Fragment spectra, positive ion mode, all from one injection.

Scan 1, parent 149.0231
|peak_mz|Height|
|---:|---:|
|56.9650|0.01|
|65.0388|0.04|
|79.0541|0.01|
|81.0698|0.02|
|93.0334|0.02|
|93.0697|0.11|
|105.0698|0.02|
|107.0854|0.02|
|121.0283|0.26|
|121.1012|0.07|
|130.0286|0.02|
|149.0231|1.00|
Ion formula C8H5O3+; adduct and structure open. Estimated probability 1.00. RT = 6.7 min

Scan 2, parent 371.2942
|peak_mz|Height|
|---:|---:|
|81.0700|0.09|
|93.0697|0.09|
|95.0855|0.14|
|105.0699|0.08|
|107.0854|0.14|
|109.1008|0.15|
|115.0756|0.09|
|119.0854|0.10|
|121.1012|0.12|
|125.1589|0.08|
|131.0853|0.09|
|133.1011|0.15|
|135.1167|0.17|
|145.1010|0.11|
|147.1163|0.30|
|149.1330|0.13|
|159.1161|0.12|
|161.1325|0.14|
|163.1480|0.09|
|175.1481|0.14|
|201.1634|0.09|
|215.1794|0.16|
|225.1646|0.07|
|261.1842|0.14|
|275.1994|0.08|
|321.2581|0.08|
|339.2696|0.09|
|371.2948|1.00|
Ion formula C25H39O2+; adduct and structure open. Likely class: Steroids and steroid derivatives. Estimated probability 1.00. RT = 6.7 min

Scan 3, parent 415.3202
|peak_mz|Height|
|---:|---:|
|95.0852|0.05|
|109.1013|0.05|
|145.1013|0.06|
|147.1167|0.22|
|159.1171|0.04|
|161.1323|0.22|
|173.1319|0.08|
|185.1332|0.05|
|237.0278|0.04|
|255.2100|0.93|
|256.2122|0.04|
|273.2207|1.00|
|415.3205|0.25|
Ion formula C27H43O3+; adduct and structure open. Estimated probability 1.00. RT = 6.8 min

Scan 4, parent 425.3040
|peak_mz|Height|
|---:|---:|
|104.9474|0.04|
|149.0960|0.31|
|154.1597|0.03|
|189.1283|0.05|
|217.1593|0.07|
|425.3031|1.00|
Ion formula C28H41O3+; adduct and structure open. Estimated probability 0.94. RT = 6.9 min

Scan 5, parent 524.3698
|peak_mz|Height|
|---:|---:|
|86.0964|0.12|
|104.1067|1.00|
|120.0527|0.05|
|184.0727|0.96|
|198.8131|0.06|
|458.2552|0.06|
[M+H]+ of LPC 18:0, C26H54NO7P (rule-based lipid annotation). RT = 6.9 min

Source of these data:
Organism: Mus musculus
Acquired on: Q Exactive
Study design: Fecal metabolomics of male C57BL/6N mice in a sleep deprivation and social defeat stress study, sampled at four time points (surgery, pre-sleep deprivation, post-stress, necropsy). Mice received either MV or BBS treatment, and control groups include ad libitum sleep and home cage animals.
Treatment: MV
Material: stool
Strain: C57BL/6N
Extract: methanol-water (1:1)
Latitude and longitude as deposited: 42.06 N, 87.67 W
Sleep: ad libitum
Time: pre sleep deprivation
Method: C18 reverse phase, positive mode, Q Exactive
Data set: ONR Primary - Stool
Accession: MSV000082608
